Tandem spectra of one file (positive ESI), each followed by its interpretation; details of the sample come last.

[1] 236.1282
(88.0756 1) C4H10NO+, (97.0283 1) C5H5O2+, (99.0444 1) C5H7O2+, (111.0442 1) C6H7O2+, (113.0594 1) C6H9O2+, (126.0545 1) C6H8NO2+, (141.0545 2) C7H9O3+ (C6H9N lost), (146.0813 1) C6H12NO3+ (C7H6 lost), (146.0958 1) C10H12N+ (C3H6O3 lost), (154.0861 1) C8H12NO2+ (C5H6O lost), (162.0920 2) C10H12NO+ (C3H6O2 lost), (172.1114 1) C12H14N+ (CH2O2 + H2O lost), (174.1274 1) C12H16N+ (CH2O3 lost), (176.1064 2) C11H14NO+ (C2H4O2 lost), (190.0851 3), (190.1228 1) C12H16NO+ (CH2O2 lost), (192.1018 3) C11H14NO2+ (C2H4O lost), (201.0752 2), (208.0965 1) C11H14NO3+ (C2H4 lost), (218.0801 3), (218.1178 6) C13H16NO2+ (H2O lost), (236.1280 100) precursor
Identity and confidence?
Composition C13H18NO3+; not identified further. (p = 0.99). Retention time: 1.2 min.

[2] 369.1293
(88.1121 22) C5H14N+, (120.0808 13) C8H10N+, (166.0860 13) C9H12NO2+, (171.0654 12) C8H11O4+, (184.0736 62) C9H12O4+•, (185.0772 30), (288.0867 14) C15H14NO5+ (CH7NO3 lost), (291.0977 16) C14H15N2O5+ (C2H6O3 lost), (305.1117 27) C12H19NO8+•, (306.0993 23), (307.1289 20) C15H19N2O5+ (CH2O3 lost), (309.1080 14) C14H17N2O6+ (C2H4O2 lost), (323.1240 21) C15H19N2O6+ (CH2O2 lost), (324.1121 14), (333.1065 40), (334.0952 29), (351.0797 22), (351.1187 94) C16H19N2O7+ (H2O lost), (351.1571 14), (352.1038 55) C16H18NO8+ (NH3 lost), (352.1488 14), (369.1300 100) precursor
Best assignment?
Formula only (level 4): C16H20N2O8, [M+H]+. Retention time: 1.2 min.

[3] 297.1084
(135.0806 7) C9H11O+, (162.0913 6) C10H12NO+, (190.0860 11) C11H12NO2+, (205.0978 6) C11H13N2O2+ (C2H4O4 lost), (206.0817 7) C11H12NO3+ (C2H5NO3 lost), (207.1138 7) C11H15N2O2+ (C2H2O4 lost), (218.0812 7) C12H12NO3+ (CH5NO3 lost), (233.0934 12), (234.0765 7) C12H12NO4+ (CH5NO2 lost), (235.1089 12) C12H15N2O3+ (CH2O3 lost), (251.1022 16) C12H15N2O4+ (CH2O2 lost), (252.0878 7) C12H14NO5+ (CH3NO lost), (252.1346 10), (253.1194 7) C12H17N2O4+ (CO2 lost), (261.0883 15) C13H13N2O4+ (2 H2O lost), (261.1231 12), (262.0717 8) C13H12NO5+ (H2O + NH3 lost), (279.0975 62) C13H15N2O5+ (H2O lost), (279.1338 33), (280.0855 12), (280.1207 13), (297.1089 100) precursor
What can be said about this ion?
Composition C13H17N2O6+; not identified further. (p = 1.00). Retention time: 1.3 min.

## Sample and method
Source given for the study: Ocean Environmental Samples
Mass spectrometer: Q Exactive
Method: Q Exactive
Data set: 220420 EcoHABMBARI0421 EnvMetabOrbi
Tags: Ocean
Accession: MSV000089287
